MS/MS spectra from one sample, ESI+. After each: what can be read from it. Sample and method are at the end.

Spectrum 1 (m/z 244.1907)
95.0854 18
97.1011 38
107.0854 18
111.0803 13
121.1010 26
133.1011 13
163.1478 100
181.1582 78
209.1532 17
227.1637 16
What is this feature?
Peaks explained: 181.1582 C12H21O+, 163.1478 C12H19+, 97.1011 C7H13+. Composition C13H26NO3+; not identified further. It comes off at 1597 s.

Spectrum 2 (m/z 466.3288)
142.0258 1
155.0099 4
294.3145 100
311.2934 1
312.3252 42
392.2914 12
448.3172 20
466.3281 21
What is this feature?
Main product ions: 312.3252 C20H42NO+, 294.3145 C20H40N+. Likely formula C23H48NO6P ([M+H]+, ion C23H49NO6P+). Likely class: Glycerophospholipids. It comes off at 1606 s.

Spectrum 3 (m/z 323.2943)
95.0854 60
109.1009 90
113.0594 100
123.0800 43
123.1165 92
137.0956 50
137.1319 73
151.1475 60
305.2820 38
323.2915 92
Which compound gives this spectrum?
Likely formula C21H38O2 ([M+H]+, ion C21H39O2+). It comes off at 1651 s.

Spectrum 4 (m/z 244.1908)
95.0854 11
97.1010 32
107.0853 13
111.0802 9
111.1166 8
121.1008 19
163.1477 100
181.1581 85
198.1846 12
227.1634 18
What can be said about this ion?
Assigned ions: 181.1581 C12H21O+, 163.1477 C12H19+, 97.1010 C7H13+. Composition C13H26NO3+; not identified further. It comes off at 1679 s.

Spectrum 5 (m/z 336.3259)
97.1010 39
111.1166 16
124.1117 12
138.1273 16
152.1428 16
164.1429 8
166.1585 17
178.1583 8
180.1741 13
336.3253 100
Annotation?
Assigned ions: 166.1585 C11H20N+, 97.1010 C7H13+. Likely formula C22H41NO ([M+H]+, ion C22H42NO+). It comes off at 1680 s.

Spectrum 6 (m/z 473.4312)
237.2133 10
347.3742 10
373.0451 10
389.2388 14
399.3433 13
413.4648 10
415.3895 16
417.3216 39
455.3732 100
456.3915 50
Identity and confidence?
Not annotated. It comes off at 1686 s.

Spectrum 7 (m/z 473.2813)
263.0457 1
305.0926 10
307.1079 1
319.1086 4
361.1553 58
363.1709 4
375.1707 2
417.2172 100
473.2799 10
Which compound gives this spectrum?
Main product ions: 417.2172 C24H34O4P+, 361.1553 C20H26O4P+, 305.0926 C16H18O4P+. Likely formula C28H41O4P ([M+H]+, ion C28H42O4P+). Likely class: Organic phosphoric acids and derivatives. It comes off at 1752 s.
Ranked candidates for C28H41O4P [M+H]+: CC(C)(C)c1cc2c(c(C(C)(C)C)c1)OP(=O)(O)Oc1c-2cc(C(C)(C)C)cc1C(C)(C)C, p=0.40; CCCc1cc2c(c(C(C)(C)C)c1)OP(=O)(O)Oc1c(cc(CCC)cc1C(C)(C)C)CC2, p=0.03; other, p=0.57

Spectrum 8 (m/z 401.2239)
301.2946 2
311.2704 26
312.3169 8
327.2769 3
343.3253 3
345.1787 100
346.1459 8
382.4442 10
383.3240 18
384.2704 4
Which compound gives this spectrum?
No annotation. It comes off at 1794 s.

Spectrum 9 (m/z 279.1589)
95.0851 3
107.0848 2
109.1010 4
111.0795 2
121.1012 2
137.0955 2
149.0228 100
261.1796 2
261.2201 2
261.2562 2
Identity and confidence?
Main product ions: 149.0228 C8H5O3+, 121.1012 C9H13+, 109.1010 C8H13+, 95.0851 C7H11+. C16H22O4, [M+H]+: Dibutyl phthalate or an isomer (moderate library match). CCCCOC(=O)c1ccccc1C(=O)OCCCC. Compound class: Benzene and substituted derivatives. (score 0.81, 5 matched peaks). It comes off at 1806 s.

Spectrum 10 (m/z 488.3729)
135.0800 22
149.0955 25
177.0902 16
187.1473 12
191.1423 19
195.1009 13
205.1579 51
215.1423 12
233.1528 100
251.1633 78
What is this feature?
Fragment formulas: 251.1633 C15H23O3+, 233.1528 C15H21O2+. Likely formula C30H46O4 ([M+NH4]+, ion C30H50NO4+). It comes off at 1822 s.

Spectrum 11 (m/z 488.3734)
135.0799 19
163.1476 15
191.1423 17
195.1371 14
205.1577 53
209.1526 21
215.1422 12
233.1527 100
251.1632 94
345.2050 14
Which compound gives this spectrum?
Fragment formulas: 251.1632 C15H23O3+, 233.1527 C15H21O2+, 209.1526 C13H21O2+, 205.1577 C14H21O+, 191.1423 C13H19O+, 135.0799 C9H11O+. Composition C30H50NO4+; not identified further. It comes off at 1890 s.

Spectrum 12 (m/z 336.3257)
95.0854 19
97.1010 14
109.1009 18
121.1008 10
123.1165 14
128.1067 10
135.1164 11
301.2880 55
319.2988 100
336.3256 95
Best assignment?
Peaks explained: 319.2988 C22H39O+, 301.2880 C22H37+. Composition C22H42NO+; not identified further. It comes off at 1914 s.

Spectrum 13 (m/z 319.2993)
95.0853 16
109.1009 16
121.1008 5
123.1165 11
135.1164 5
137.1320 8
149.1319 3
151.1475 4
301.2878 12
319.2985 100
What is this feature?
Peaks explained: 301.2878 C22H37+, 137.1320 C10H17+, 135.1164 C10H15+, 123.1165 C9H15+, 109.1009 C8H13+, 95.0853 C7H11+. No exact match. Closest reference: FA 18:2 ([M+H-H2O]+ 263.2369), shifted by +56.0626 (+C4H8). That gives C22H39O+. Reads as C4H8 more (longer chain). The scaffold is a hypothesis. It comes off at 1926 s.

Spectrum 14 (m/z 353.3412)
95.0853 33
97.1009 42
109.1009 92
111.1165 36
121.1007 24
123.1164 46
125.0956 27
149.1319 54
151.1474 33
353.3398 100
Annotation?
Fragment formulas: 149.1319 C11H17+, 109.1009 C8H13+. Likely formula C23H44O2 ([M+H]+, ion C23H45O2+). It comes off at 1978 s.

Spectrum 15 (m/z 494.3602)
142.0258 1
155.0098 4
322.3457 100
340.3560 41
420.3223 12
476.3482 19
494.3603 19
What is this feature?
Fragments: 476.3482 C25H51NO5P+, 420.3223 C22H47NO4P+, 340.3560 C22H46NO+, 322.3457 C22H44N+, 155.0098 C3H8O5P+. [M+H]+ of LPE O-20:1, C25H52NO6P. It comes off at 1989 s.

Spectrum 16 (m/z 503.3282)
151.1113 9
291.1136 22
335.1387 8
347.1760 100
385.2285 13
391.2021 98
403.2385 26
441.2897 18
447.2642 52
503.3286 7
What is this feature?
Fragments: 447.2642 C26H40O4P+, 403.2385 C24H36O3P+, 391.2021 C22H32O4P+, 347.1760 C20H28O3P+. Likely formula C30H47O4P ([M+H]+, ion C30H48O4P+). Likely class: Benzene and substituted derivatives. It comes off at 1996 s.
Ranked candidates for C30H47O4P [M+H]+: bis(2,4-ditert-butylphenyl) 2-hydroxyethyl phosphite, CC(C)(C)c1ccc(OP(OCCO)Oc2ccc(C(C)(C)C)cc2C(C)(C)C)c(C(C)(C)C)c1, p=0.29; other, p=0.71

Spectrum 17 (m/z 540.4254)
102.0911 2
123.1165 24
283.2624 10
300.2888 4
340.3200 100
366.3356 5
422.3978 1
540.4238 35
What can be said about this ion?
Assigned ions: 366.3356 C23H44NO2+, 340.3200 C21H42NO2+, 300.2888 C18H38NO2+, 283.2624 C18H35O2+, 123.1165 C9H15+. Likely formula C31H57NO6 ([M+H]+, ion C31H58NO6+). Likely class: Fatty Acyls. It comes off at 2008 s.
Ranked candidates for C31H57NO6 [M+H]+: CCCCCCCCCCCCCCCC(=O)OCCN1C(C)(C)CC(OC(=O)CCC(=O)O)CC1(C)C (in silico), p=0.22; other, p=0.78

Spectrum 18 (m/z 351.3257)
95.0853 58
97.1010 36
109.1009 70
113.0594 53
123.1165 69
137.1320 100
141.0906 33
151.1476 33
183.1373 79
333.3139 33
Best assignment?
Fragments: 183.1373 C11H19O2+, 137.1320 C10H17+, 123.1165 C9H15+, 113.0594 C6H9O2+, 109.1009 C8H13+, 95.0853 C7H11+. Composition C23H43O2+; not identified further. It comes off at 2011 s.

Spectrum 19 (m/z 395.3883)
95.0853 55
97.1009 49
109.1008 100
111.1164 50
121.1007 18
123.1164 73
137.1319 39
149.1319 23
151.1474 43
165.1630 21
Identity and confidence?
Peaks explained: 123.1164 C9H15+, 109.1008 C8H13+, 95.0853 C7H11+. Likely formula C26H50O2 ([M+H]+, ion C26H51O2+). It comes off at 2040 s.

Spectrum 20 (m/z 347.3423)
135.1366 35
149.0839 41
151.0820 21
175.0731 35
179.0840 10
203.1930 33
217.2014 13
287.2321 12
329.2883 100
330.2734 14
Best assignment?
No annotation. It comes off at 2049 s.

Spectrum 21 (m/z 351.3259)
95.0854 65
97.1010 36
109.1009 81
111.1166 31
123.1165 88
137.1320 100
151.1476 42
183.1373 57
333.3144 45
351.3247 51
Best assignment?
Fragments: 333.3144 C23H41O+, 183.1373 C11H19O2+, 137.1320 C10H17+, 123.1165 C9H15+, 109.1009 C8H13+, 95.0854 C7H11+. Composition C23H43O2+; not identified further. It comes off at 2070 s.

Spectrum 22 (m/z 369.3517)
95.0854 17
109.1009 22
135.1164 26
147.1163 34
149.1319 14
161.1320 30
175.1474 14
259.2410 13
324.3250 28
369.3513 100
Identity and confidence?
Main product ions: 161.1320 C12H17+, 147.1163 C11H15+, 135.1164 C10H15+. Composition C27H45+; not identified further. It comes off at 2083 s.

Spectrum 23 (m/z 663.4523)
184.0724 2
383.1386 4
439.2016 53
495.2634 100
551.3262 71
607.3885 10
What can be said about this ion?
Peaks explained: 551.3262 C34H48O4P+, 495.2634 C30H40O4P+, 439.2016 C26H32O4P+. [M+H]+, C42H63O4P, CC(C)(C)c1ccc(OP(=O)(Oc2ccc(C(C)(C)C)cc2C(C)(C)C)Oc2ccc(C(C)(C)C)cc2C(C)(C)C)c(C(C)(C)C)c1, Tris(2,4-di-tert-butylphenyl)phosphate [level 2]. Compound class: Organic phosphoric acids and derivatives. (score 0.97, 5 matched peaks). It comes off at 2093 s.

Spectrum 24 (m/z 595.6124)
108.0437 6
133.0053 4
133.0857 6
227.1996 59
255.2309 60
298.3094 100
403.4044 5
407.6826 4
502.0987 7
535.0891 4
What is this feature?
Assigned ions: 298.3094 C19H40NO+, 255.2309 C16H31O2+. Composition C38H79N2O2+; not identified further. It comes off at 2097 s.

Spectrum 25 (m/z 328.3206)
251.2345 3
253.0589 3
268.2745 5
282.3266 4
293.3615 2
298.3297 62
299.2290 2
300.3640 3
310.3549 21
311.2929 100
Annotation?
Composition C20H42NO2+; not identified further. It comes off at 2127 s.
Ranked candidates for C20H38O2 [M+NH4]+: oleyl acetate, CCCCCCCCC=CCCCCCCCCOC(C)=O, p=0.28; [(Z)-octadec-8-enyl] acetate, CCCCCCCCCC=CCCCCCCCOC(C)=O, p=0.06; icosane-2,11-dione, CCCCCCCCCC(=O)CCCCCCCCC(C)=O, p=0.04; icosane-7,14-dione, CCCCCCC(=O)CCCCCCC(=O)CCCCCC, p=0.03; Vaccenyl acetate, CCCCCCC=CCCCCCCCCCCOC(C)=O, p=0.03; other, p=0.56

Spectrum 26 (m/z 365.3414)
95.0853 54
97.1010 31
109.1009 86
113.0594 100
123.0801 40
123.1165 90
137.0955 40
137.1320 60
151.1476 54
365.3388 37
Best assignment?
Fragments: 137.1320 C10H17+, 123.1165 C9H15+, 113.0594 C6H9O2+, 109.1009 C8H13+. Composition C24H45O2+; not identified further. It comes off at 2135 s.

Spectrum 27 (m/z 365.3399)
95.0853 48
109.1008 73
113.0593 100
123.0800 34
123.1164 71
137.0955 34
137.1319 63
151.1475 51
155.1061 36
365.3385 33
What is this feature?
Peaks explained: 137.1319 C10H17+, 123.1164 C9H15+, 113.0593 C6H9O2+, 109.1008 C8H13+. Composition C24H45O2+; not identified further. It comes off at 2200 s.

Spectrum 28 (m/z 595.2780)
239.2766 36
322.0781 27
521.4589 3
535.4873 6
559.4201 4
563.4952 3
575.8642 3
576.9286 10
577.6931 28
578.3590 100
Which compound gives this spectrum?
Unassigned. It comes off at 2244 s.

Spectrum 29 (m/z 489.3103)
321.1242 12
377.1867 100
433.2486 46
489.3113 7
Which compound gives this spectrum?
Main product ions: 433.2486 C25H38O4P+, 377.1867 C21H30O4P+. Likely formula C29H45O4P ([M+H]+, ion C29H46O4P+). It comes off at 2248 s.
Ranked candidates for C29H45O4P [M+H]+: bis(2,4-ditert-butylphenyl) methyl phosphate, COP(=O)(Oc1ccc(C(C)(C)C)cc1C(C)(C)C)Oc1ccc(C(C)(C)C)cc1C(C)(C)C, p=0.24; other, p=0.76

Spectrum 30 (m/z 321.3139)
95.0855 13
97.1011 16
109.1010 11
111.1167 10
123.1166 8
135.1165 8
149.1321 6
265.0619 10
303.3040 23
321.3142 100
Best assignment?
Fragment formulas: 303.3040 C22H39+, 97.1011 C7H13+, 95.0855 C7H11+. Level 3: related to the [M+H-H2O]+ ion of Lactobacillic acid, CCCCCCC1CC1CCCCCCCCCC(=O)O, with +C3H6 (+42.0470 Da). That gives C22H41O+. It comes off at 2250 s.

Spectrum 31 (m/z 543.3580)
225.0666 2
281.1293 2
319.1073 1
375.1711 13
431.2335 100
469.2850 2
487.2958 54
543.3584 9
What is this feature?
Peaks explained: 487.2958 C29H44O4P+, 431.2335 C25H36O4P+, 375.1711 C21H28O4P+. Likely formula C33H51O4P ([M+H]+, ion C33H52O4P+). It comes off at 2271 s.

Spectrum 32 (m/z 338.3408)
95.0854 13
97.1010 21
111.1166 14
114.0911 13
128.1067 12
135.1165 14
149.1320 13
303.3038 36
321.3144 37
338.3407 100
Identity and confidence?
Peaks explained: 321.3144 C22H41O+, 303.3038 C22H39+, 135.1165 C10H15+, 111.1166 C8H15+, 97.1010 C7H13+, 95.0854 C7H11+. Likely formula C22H43NO ([M+H]+, ion C22H44NO+). Likely class: Fatty Acyls. It comes off at 2303 s.

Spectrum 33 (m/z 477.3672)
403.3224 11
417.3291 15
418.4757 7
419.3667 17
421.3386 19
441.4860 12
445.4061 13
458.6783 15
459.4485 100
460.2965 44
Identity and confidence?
Not annotated. It comes off at 2314 s.

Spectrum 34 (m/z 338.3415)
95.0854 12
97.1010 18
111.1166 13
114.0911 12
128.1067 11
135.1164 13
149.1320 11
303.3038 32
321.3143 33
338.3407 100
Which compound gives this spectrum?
Peaks explained: 321.3143 C22H41O+, 303.3038 C22H39+, 97.1010 C7H13+. Likely formula C22H43NO ([M+H]+, ion C22H44NO+). Likely class: Fatty Acyls. It comes off at 2370 s.

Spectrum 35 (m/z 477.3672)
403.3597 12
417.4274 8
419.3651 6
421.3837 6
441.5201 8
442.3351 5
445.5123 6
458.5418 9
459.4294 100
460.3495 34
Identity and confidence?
Not annotated. It comes off at 2448 s.

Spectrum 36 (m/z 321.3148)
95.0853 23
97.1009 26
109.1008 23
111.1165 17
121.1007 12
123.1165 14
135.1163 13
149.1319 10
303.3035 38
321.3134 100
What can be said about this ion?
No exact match. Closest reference: Lactobacillic acid, CCCCCCC1CC1CCCCCCCCCC(=O)O ([M+H-H2O]+ 279.2682), shifted by +42.0470 (+C3H6). Ion formula C22H41O+. It comes off at 2527 s.

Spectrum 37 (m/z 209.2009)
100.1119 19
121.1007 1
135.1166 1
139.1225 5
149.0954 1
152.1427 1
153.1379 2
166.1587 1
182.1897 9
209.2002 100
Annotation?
Likely formula C13H24N2 ([M+H]+, ion C13H25N2+). It comes off at 2545 s.

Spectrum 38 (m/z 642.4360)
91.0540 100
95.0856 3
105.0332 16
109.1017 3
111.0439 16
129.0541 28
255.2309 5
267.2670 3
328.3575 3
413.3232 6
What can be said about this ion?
Fragments: 129.0541 C6H9O3+, 111.0439 C6H7O2+, 105.0332 C7H5O+, 91.0540 C7H7+. Likely formula C38H56O7 ([M+NH4]+, ion C38H60NO7+). It comes off at 2600 s.
Ranked candidates for C38H56O7 [M+NH4]+: CCCCCCCCCCCCCCCCCC(=O)OCC(O)C1OC(c2ccccc2)OC2COC(c3ccccc3)OC21, p=0.07; CC(C)CCCCCCCCCCCCCCC(=O)OCC(O)C1OC(c2ccccc2)OC2COC(c3ccccc3)OC21, p=0.04; other, p=0.89

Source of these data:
Source: Homo sapiens
Acquired on: LTQ Orbitrap Velos
Study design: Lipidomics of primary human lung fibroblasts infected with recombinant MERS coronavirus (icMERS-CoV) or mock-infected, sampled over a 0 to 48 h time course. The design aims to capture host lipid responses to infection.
This injection: treatment: icMERS-CoV infection; time: 12 h; material: primary lung fibroblasts; method: lipidomics LC-MS/MS, HSST3 column, positive mode
Data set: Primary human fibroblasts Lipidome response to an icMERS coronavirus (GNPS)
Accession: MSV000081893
